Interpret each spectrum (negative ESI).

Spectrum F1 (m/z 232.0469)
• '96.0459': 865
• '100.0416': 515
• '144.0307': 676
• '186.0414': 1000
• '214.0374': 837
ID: The ion is C8H10NO7-. Estimated probability 0.98. RT 0.7 min. Energy setting: 30.
Peaks: 96.0459 C5H6NO-; 100.0416 C4H6NO2-; 144.0307 C5H6NO4- (C3H4O3 lost); 186.0414 C7H8NO5- (CH2O2 lost); 214.0374 C8H8NO6- (H2O lost)

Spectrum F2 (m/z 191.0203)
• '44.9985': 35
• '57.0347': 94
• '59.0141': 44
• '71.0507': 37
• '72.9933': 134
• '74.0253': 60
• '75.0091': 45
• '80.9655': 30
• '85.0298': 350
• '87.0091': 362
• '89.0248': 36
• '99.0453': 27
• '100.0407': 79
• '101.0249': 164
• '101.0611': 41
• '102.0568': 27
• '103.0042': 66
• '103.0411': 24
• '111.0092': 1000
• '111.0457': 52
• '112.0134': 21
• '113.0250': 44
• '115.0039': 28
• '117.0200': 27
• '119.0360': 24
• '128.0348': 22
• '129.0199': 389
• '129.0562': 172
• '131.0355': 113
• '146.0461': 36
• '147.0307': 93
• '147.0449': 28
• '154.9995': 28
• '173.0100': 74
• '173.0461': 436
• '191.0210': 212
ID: C6H7O7-; most likely C6H8O7 as [M-H]-. No structure assigned. Estimated probability 1.00. RT 0.7 min. Energy setting: 30.
Possible structures for C6H8O7 [M-H]- (probability): Citric acid, O=C(O)CC(O)(CC(=O)O)C(=O)O, p=44%; 5-dehydro-4-deoxy-glucaric acid, O=C(O)C(=O)CC(O)C(O)C(=O)O, p=15%; Isocitric acid, O=C(O)CC(C(=O)O)C(O)C(=O)O, p=6%; 2-(dioxiran-3-ylmethyl)-2-hydroxybutanedioic acid, O=C(O)CC(O)(CC1OO1)C(=O)O, p=5%; galactaro-1,5-lactone, O=C1OC(C(=O)O)C(O)C(O)C1O, p=4%; something else, p=26%
Peaks: 57.0347 C3H5O-; 59.0141 C2H3O2-; 72.9933 C2HO3-; 75.0091 C2H3O3-; 85.0298 C4H5O2-; 87.0091 C3H3O3-; 101.0249 C4H5O3- (C2H2O4 lost); 103.0042 C3H3O4- (C3H4O3 lost); 111.0092 C5H3O3- (CH4O4 lost); 113.0250 C5H5O3- (CH2O4 lost); 129.0199 C5H5O4- (CH2O3 lost); 147.0307 C5H7O5- (CO2 lost); 173.0100 C6H5O6- (H2O lost); 191.0210 precursor

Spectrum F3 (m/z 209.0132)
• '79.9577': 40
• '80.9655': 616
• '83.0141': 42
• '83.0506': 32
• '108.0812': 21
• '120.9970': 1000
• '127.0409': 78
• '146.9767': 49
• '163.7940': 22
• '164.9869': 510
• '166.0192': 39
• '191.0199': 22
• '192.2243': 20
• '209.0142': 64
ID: C6H9O6S-; most likely C6H10O6S as [M-H]-. No structure assigned. Estimated probability 0.99. RT 0.7 min. Energy setting: 30.
Possible structures for C6H10O6S [M-H]- (probability): 4-hydroxy-2-(sulfomethylidene)pentanoic acid, CC(O)CC(=CS(=O)(=O)O)C(=O)O, p=10%; something else, p=90%
Peaks: 80.9655 HO3S-; 83.0141 C4H3O2-; 120.9970 C3H5O3S- (C3H4O3 lost); 127.0409 C6H7O3- (H2O3S lost); 146.9767 C4H3O4S- (C2H6O2 lost); 164.9869 C4H5O5S- (C2H4O lost); 209.0142 precursor

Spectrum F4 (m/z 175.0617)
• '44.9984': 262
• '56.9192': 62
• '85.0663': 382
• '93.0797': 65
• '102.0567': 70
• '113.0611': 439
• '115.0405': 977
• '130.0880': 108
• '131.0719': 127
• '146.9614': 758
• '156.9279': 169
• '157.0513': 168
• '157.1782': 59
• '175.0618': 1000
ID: The ion is C7H11O5-. Estimated probability 1.00. RT 0.7 min. Energy setting: 30.
Peaks: 44.9984 CHO2-; 85.0663 C5H9O- (C2H2O4 lost); 113.0611 C6H9O2- (CH2O3 lost); 115.0405 C5H7O3- (C2H4O2 lost); 131.0719 C6H11O3- (CO2 lost); 157.0513 C7H9O4- (H2O lost); 175.0618 precursor

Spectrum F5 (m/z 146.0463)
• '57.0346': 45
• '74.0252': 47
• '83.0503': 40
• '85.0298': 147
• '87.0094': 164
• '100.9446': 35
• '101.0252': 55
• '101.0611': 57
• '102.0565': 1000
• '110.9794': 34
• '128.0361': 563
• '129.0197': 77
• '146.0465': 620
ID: The ion is C5H8NO4-. Class: Carboxylic acids and derivatives. Estimated probability 1.00. RT 0.7 min. Energy setting: 30.
Peaks: 57.0346 C3H5O- (C2H3NO3 lost); 74.0252 C2H4NO2- (C3H4O2 lost); 85.0298 C4H5O2- (CH3NO2 lost); 87.0094 C3H3O3- (C2H5NO lost); 101.0252 C4H5O3- (CH3NO lost); 102.0565 C4H8NO2- (CO2 lost); 128.0361 C5H6NO3- (H2O lost); 129.0197 C5H5O4- (NH3 lost); 146.0465 precursor

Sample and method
Mass spectrometer: Thermo Orbitrap Exploris 120
This injection: material: sterilized milk culture; method: negative ion mode; strain: isolate FR1; group: thermophile; treatment: thermophilic isolate inoculated, 55 C for 48 hours; chromatography: Reversed phase; ACQUITY UPLC HSS T3 (150 x 2.1mm,1.8um)
Study: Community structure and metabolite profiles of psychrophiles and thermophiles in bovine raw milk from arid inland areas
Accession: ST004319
